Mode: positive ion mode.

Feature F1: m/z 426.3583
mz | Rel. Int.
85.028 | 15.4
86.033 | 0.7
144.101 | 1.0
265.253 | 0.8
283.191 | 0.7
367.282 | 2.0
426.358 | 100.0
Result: The ion is C25H48NO4+. Class: Fatty Acyls. (p = 1.00). Eluted at 8.2 min.
Annotated peaks: 85.028 C4H5O2+; 144.101 C7H14NO2+; 265.253 C18H33O+; 283.191 C16H27O4+; 367.282 C22H39O4+ (C3H9N lost); 426.358 precursor

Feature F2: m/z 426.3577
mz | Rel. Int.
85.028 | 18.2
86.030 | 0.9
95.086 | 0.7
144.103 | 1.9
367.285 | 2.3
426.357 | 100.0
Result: The ion is C25H48NO4+. (p = 1.00). Eluted at 8.1 min.
Annotated peaks: 85.028 C4H5O2+; 95.086 C7H11+; 144.103 C7H14NO2+; 367.285 C22H39O4+ (C3H9N lost); 426.357 precursor

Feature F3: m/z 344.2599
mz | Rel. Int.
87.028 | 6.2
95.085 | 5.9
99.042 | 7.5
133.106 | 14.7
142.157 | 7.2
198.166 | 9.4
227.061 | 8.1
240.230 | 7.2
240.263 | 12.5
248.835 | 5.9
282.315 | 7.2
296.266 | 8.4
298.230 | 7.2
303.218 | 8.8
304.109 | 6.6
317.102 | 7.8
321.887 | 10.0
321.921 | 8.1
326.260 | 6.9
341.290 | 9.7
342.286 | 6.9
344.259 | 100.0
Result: No annotation. Eluted at 8.7 min.

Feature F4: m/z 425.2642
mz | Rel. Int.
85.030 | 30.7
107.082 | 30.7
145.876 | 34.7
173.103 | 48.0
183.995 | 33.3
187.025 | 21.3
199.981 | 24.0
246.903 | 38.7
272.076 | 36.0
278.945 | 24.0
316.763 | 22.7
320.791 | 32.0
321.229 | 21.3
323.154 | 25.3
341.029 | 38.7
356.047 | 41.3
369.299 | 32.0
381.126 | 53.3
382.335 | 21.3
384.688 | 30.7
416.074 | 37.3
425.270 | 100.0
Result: Not annotated. Eluted at 8.9 min.

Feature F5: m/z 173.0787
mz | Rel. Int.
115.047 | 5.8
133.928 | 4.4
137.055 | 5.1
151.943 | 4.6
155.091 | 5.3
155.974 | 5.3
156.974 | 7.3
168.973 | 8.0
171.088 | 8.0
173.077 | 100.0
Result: Unknown. Eluted at 9.7 min.

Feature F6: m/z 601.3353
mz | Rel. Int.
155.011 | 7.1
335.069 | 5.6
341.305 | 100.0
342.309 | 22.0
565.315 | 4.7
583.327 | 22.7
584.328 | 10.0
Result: Lipid LPI 18:0 (C27H53O12P, [M+H]+); chains and positions are not fixed. (p = 0.94). Eluted at 8.5 min.
Annotated peaks: 155.011 C3H8O5P+; 341.305 C21H41O3+; 565.315 C27H50O10P+ (2 H2O lost); 583.327 C27H52O11P+ (H2O lost)

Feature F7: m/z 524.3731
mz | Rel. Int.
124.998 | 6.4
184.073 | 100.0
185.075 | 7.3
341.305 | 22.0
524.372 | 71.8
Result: Level 3: LPC 18:0 | C26H54NO7P | [M+H]+. The spectrum gives chain length, not branching or attachment site. Eluted at 8.2 min.
Annotated peaks: 184.073 C5H15NO4P+; 341.305 C21H41O3+

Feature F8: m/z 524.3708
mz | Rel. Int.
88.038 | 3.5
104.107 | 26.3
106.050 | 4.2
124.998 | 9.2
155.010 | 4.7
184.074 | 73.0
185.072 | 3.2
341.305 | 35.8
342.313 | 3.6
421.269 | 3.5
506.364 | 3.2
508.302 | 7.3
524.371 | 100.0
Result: [M+H]+ of LPC 18:0, C26H54NO7P (rule-based lipid annotation). Eluted at 8.4 min.
Annotated peaks: 88.038 C3H6NO2+; 104.107 C5H14NO+; 106.050 C3H8NO3+; 155.010 C3H8O5P+; 184.074 C5H15NO4P+; 341.305 C21H41O3+; 421.269 C21H42O6P+; 524.371 precursor

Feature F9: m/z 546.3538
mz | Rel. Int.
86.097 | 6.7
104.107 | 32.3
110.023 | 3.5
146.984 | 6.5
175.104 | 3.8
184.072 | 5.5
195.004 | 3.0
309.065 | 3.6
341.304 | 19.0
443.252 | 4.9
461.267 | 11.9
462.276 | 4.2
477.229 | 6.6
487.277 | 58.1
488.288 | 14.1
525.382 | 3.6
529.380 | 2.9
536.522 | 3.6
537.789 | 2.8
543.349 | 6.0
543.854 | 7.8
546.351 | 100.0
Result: Lipid LPC 18:0 (C26H54NO7P, [M+Na]+); chains and positions are not fixed. (p = 0.93). Eluted at 8.4 min.
Annotated peaks: 86.097 C5H12N+; 104.107 C5H14NO+; 110.023 C5H4NO2+; 146.984 C4H4O4P+; 195.004 C3H9NaO6P+; 341.304 C21H41O3+; 443.252 C21H41NaO6P+; 487.277 C23H45NaO7P+ (C3H9N lost); 546.351 precursor

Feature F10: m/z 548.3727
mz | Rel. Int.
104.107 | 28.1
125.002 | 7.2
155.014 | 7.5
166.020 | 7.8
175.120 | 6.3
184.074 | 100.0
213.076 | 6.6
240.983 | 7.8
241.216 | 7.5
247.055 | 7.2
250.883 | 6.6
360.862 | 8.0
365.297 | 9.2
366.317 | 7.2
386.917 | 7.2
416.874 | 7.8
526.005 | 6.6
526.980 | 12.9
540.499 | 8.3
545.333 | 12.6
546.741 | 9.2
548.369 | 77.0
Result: LPC 20:2, C28H54NO7P, [M+H]+; lysophosphatidylcholine by its class-specific fragments. The chain is known only by its carbons and double bonds. Eluted at 8.0 min.
Annotated peaks: 104.107 C5H14NO+; 241.216 C15H29O2+; 366.317 C26H40N+; 548.369 precursor

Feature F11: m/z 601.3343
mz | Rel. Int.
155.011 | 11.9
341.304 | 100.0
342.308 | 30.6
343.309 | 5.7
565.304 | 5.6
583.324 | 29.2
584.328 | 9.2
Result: Lipid LPI 18:0 (C27H53O12P, [M+H]+); chains and positions are not fixed. (p = 0.93). Eluted at 8.4 min.
Annotated peaks: 155.011 C3H8O5P+; 341.304 C21H41O3+; 583.324 C27H52O11P+ (H2O lost)

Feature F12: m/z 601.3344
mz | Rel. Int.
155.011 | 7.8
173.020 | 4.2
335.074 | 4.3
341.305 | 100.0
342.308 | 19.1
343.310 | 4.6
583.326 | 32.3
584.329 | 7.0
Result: Lipid LPI 18:0 (C27H53O12P, [M+H]+); chains and positions are not fixed. (p = 0.94). Eluted at 8.4 min.
Annotated peaks: 155.011 C3H8O5P+; 173.020 C3H10O6P+; 335.074 C9H20O11P+; 341.305 C21H41O3+; 583.326 C27H52O11P+ (H2O lost)

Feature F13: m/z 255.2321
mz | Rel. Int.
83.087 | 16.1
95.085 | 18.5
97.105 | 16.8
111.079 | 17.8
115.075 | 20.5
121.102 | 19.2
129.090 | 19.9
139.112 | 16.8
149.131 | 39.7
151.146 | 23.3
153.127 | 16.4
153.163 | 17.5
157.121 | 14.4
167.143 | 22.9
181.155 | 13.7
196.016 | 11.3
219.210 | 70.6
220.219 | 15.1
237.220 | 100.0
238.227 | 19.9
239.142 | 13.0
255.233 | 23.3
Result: The ion is C16H31O2+. (p = 1.00). Eluted at 9.5 min.
Annotated peaks: 95.085 C7H11+; 115.075 C6H11O2+; 121.102 C9H13+; 129.090 C7H13O2+; 139.112 C9H15O+; 153.127 C10H17O+; 153.163 C11H21+; 157.121 C9H17O2+ (C7H14 lost); 167.143 C11H19O+ (C5H12O lost); 219.210 C16H27+ (2 H2O lost); 237.220 C16H29O+ (H2O lost); 255.233 precursor

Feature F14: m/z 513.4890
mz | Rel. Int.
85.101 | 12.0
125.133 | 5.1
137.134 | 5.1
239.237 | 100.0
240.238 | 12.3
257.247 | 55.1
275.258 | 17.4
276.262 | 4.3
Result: The ion is C32H65O4+. (p = 1.00). Eluted at 10.3 min.
Annotated peaks: 85.101 C6H13+; 125.133 C9H17+; 239.237 C16H31O+; 257.247 C16H33O2+; 275.258 C16H35O3+

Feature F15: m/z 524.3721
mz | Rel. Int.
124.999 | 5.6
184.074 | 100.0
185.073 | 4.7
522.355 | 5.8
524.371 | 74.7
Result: The ion is C26H55NO7P+. Class: Glycerophospholipids. (p = 1.00). Eluted at 8.3 min.
Annotated peaks: 124.999 C2H6O4P+; 184.074 C5H15NO4P+; 524.371 precursor

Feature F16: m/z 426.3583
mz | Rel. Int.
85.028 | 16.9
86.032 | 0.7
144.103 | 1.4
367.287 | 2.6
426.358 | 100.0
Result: CAR 18:1, C25H47NO4, [M+H]+; acylcarnitine by its class-specific fragments. Eluted at 8.2 min.
Annotated peaks: 85.028 C4H5O2+; 144.103 C7H14NO2+; 426.358 precursor

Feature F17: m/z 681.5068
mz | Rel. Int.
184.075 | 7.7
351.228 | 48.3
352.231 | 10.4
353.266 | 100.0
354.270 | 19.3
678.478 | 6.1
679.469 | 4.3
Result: Unknown. Eluted at 9.6 min.

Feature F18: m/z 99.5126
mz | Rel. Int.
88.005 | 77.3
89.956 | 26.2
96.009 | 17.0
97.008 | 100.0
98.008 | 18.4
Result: No confident match or formula. Eluted at 10.4 min.

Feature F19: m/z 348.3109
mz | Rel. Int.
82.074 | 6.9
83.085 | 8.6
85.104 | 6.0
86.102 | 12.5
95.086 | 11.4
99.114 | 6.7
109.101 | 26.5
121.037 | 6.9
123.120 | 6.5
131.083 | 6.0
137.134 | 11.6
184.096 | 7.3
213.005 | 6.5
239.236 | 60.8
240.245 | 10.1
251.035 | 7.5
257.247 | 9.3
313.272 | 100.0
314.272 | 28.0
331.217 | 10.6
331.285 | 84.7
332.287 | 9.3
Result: Tentative: MG 16:0 (C19H38O4, [M+NH4]+). Belongs to monoacylglycerol. Eluted at 9.6 min.
Annotated peaks: 83.085 C6H11+; 95.086 C7H11+; 109.101 C8H13+; 239.236 C16H31O+; 257.247 C16H33O2+ (C3H9NO2 lost); 313.272 C19H37O3+ (H2O + NH3 lost); 331.285 C19H39O4+ (NH3 lost)

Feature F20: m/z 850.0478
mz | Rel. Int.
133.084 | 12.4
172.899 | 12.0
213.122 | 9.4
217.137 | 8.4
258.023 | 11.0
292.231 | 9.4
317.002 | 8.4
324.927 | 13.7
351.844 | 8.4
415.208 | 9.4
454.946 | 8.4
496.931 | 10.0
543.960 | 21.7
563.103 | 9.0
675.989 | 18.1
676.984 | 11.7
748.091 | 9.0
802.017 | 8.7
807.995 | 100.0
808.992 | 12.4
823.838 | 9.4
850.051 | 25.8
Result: Not annotated. Eluted at 8.6 min.

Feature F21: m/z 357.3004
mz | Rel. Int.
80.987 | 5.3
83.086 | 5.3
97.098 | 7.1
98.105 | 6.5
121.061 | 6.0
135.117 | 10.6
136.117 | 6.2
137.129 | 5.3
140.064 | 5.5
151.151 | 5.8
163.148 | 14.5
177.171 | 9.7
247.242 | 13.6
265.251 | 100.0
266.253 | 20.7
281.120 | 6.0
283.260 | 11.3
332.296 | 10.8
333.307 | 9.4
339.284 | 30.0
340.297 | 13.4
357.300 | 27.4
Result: Likely formula C21H40O4 ([M+H]+, ion C21H41O4+). (p = 0.93). Eluted at 9.8 min.
Annotated peaks: 83.086 C6H11+; 135.117 C10H15+; 163.148 C12H19+; 247.242 C18H31+; 265.251 C18H33O+ (C3H8O3 lost); 357.300 precursor

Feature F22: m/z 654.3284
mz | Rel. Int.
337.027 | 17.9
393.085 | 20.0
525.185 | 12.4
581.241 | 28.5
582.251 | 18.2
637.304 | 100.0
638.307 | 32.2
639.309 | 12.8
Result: No confident match or formula. Eluted at 10.3 min.

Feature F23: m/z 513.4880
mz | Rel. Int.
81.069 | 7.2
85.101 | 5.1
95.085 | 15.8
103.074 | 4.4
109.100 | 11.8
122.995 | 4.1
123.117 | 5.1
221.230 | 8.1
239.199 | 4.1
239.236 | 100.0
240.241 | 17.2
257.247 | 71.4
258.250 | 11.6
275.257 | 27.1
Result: The ion is C32H65O4+. (p = 0.96). Eluted at 10.3 min.
Annotated peaks: 85.101 C6H13+; 95.085 C7H11+; 109.100 C8H13+; 123.117 C9H15+; 239.199 C15H27O2+; 239.236 C16H31O+; 257.247 C16H33O2+; 275.257 C16H35O3+

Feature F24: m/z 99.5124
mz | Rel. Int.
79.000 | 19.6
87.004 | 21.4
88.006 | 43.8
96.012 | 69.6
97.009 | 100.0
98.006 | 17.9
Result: No annotation. Eluted at 9.8 min.

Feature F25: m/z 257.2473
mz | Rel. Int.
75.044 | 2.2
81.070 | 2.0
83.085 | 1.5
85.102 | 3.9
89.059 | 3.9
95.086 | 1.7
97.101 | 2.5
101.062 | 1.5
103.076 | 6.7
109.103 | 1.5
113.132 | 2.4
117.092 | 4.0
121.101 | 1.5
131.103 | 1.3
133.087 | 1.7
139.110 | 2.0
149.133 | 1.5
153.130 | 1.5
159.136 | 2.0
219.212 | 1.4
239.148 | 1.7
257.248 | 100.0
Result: The ion is C16H33O2+. Class: Fatty Acyls. May be an in-source fragment. (p = 1.00). Eluted at 10.3 min.
Annotated peaks: 75.044 C3H7O2+; 81.070 C6H9+; 83.085 C6H11+; 85.102 C6H13+; 95.086 C7H11+; 97.101 C7H13+; 103.076 C5H11O2+; 113.132 C8H17+; 117.092 C6H13O2+; 121.101 C9H13+; 257.248 precursor

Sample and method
Acquired on: maXis
Run details: run type: pooled QC
Title: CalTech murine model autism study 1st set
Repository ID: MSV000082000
